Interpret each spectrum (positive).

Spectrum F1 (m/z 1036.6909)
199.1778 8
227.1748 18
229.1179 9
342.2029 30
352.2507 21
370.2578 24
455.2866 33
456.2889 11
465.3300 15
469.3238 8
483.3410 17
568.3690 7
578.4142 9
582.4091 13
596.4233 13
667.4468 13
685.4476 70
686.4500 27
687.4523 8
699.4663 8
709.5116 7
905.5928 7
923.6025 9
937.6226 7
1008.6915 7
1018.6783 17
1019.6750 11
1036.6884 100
Ion C53H94N7O13+, likely [M+H]+ of C53H93N7O13; structure open. Estimated probability 0.97. Retention 4.6 min.
Annotated peaks: m/z 227.1748 C12H23N2O2+; m/z 937.6226 C48H85N6O12+; m/z 1008.6915 C52H94N7O12+; m/z 1018.6783 C53H92N7O12+; m/z 1036.6884 precursor

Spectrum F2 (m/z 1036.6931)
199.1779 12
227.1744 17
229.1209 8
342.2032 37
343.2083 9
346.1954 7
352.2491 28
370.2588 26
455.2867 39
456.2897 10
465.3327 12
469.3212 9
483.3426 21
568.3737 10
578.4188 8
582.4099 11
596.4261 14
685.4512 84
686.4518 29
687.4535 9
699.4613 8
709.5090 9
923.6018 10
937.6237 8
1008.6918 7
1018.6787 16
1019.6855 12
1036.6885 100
Ion C53H94N7O13+, likely [M+H]+ of C53H93N7O13; structure open. Estimated probability 0.97. Retention 4.6 min.
Annotated peaks: m/z 227.1744 C12H23N2O2+; m/z 937.6237 C48H85N6O12+; m/z 1008.6918 C52H94N7O12+; m/z 1018.6787 C53H92N7O12+; m/z 1036.6885 precursor

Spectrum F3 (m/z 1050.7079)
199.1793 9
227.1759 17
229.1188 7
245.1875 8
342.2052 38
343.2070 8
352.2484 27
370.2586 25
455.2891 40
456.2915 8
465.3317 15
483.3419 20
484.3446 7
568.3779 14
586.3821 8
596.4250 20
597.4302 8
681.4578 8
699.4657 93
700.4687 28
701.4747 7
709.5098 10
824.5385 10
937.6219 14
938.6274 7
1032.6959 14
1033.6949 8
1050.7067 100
Ion C54H96N7O13+, likely [M+H]+ of C54H95N7O13; structure open. Estimated probability 0.96. Retention 4.8 min.
Annotated peaks: m/z 227.1759 C12H23N2O2+; m/z 245.1875 C12H25N2O3+; m/z 1032.6959 C54H94N7O12+; m/z 1050.7067 precursor

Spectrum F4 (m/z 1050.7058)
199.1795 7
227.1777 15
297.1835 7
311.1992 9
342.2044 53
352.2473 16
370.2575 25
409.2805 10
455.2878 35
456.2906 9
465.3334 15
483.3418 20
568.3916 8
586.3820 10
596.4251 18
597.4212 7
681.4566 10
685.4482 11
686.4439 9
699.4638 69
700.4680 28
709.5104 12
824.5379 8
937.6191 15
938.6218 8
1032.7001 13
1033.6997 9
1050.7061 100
Ion C54H96N7O13+, likely [M+H]+ of C54H95N7O13; structure open. Estimated probability 0.95. Retention 4.8 min.
Annotated peaks: m/z 199.1795 C11H23N2O+; m/z 227.1777 C17H23+; m/z 1032.7001 C54H94N7O12+; m/z 1050.7061 precursor

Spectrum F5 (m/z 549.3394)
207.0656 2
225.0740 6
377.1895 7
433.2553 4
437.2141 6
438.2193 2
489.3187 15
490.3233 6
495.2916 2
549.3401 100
Ion C29H50NaO8+, likely [M+Na]+ of C29H50O8; structure open. Estimated probability 0.93. Retention 4.9 min.
Annotated peaks: m/z 207.0656 C11H11O4+; m/z 433.2553 C23H38NaO6+; m/z 437.2141 C21H34NaO8+; m/z 489.3187 C27H46NaO6+; m/z 549.3401 precursor

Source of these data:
Study organism: Actnobacteria
Instrument: Bruker micrOTOF-QII
Preparation in this study: Marine actinobacterial strains cultured and extracted; analysed by LC-MS on a Bruker micrOTOF-QII.
Method: Bruker micrOTOF-QII LC-MS
Strain: CNX834
Project: Actinobacteria - 1000Strains
